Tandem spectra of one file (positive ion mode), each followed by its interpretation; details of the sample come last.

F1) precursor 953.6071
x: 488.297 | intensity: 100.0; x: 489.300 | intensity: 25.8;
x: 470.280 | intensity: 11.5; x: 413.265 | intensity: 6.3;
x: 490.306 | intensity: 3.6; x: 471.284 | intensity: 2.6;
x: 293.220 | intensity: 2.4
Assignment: Ion formula C52H86N2NaO12+; adduct and structure open. Likely class: Steroids and steroid derivatives. (p = 1.00). Eluted at 1.7 min.

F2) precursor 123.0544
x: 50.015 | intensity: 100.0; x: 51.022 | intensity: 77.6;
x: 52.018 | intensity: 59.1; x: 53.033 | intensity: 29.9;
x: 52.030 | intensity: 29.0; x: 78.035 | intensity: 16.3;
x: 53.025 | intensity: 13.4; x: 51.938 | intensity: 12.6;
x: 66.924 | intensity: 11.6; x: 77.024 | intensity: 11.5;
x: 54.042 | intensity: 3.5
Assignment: C6H7N2O+; most likely C6H6N2O as [M+H]+. No structure assigned. Likely class: Pyridines and derivatives. (p = 0.98). Eluted at 0.5 min.
Candidates, with the chance of each: 0.37 Nicotinamide, NC(=O)c1cccnc1 as [M+H]+; 0.05 pyridin-1-ium-1-carboxamide, NC(=O)[n+]1ccccc1 as [M+H]+; 0.05 [O-][NH+]=Cc1ccccn1 as [M+H]+; 0.04 Isonicotinamide, NC(=O)c1ccncc1 as [M+H]+; 0.03 2-phenyl-1-oxa-2-azonia-3-azanidacyclopropane, c1ccc([NH+]2[N-]O2)cc1 as [M+H]+; 0.46 other
Peak formulas, by exact mass: 51.022 C4H3+ (C2H4N2O lost); 52.018 C3H2N+ (C3H5NO lost); 78.035 C5H4N+ (CH3NO lost)

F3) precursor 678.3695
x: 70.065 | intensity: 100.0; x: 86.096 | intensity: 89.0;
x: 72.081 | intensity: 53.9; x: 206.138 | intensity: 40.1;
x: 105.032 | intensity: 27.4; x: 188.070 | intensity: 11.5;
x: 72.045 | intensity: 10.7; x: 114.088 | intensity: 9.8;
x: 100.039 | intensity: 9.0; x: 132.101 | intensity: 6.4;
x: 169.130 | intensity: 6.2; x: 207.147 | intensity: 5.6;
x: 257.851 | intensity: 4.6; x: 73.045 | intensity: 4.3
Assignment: Formula C40H45F2N7O ([M+H]+), rings plus double bonds: 21. No structure assigned. Eluted at 1.5 min.
Peak formulas, by exact mass: 70.065 C4H8N+; 72.045 C3H6NO+; 72.081 C4H10N+; 86.096 C5H12N+; 206.138 C10H16N5+

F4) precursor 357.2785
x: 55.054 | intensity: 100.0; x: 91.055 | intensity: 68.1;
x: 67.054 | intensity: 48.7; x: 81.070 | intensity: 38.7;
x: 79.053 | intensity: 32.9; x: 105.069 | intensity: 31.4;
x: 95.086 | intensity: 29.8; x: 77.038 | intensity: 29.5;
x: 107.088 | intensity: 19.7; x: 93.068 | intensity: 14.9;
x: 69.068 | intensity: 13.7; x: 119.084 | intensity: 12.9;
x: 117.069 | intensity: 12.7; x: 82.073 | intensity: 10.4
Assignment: Best ion formula, uncertain: C24H37O2+. (p = 0.56). Eluted at 2.2 min.
Peak formulas, by exact mass: 55.054 C4H7+; 67.054 C5H7+; 77.038 C6H5+; 79.053 C6H7+; 81.070 C6H9+; 91.055 C7H7+; 95.086 C7H11+; 105.069 C8H9+; 117.069 C9H9+; 119.084 C9H11+

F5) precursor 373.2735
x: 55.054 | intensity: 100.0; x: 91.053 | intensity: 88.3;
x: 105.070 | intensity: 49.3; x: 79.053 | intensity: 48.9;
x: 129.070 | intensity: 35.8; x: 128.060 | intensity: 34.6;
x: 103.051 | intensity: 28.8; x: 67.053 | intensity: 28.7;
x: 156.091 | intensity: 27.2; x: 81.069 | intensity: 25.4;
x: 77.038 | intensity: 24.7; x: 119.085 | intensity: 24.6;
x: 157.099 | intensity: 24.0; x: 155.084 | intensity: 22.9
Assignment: C24H37O3+; most likely C24H36O3 as [M+H]+. No structure assigned. Likely class: Steroids and steroid derivatives. (p = 0.75). Eluted at 1.9 min.
Peak formulas, by exact mass: 55.054 C4H7+; 67.053 C5H7+; 77.038 C6H5+; 79.053 C6H7+; 81.069 C6H9+; 91.053 C7H7+; 105.070 C8H9+; 119.085 C9H11+; 129.070 C10H9+; 155.084 C12H11+; 157.099 C12H13+

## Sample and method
Organism: Antarctic bacteria
Acquired on: Agilent QTOF
Medium: CGA
Treatment: lipopolysaccharide (LPS)
Data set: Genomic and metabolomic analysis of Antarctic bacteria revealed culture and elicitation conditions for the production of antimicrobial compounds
Keywords: Metabolome, Antarctic, Bacteria
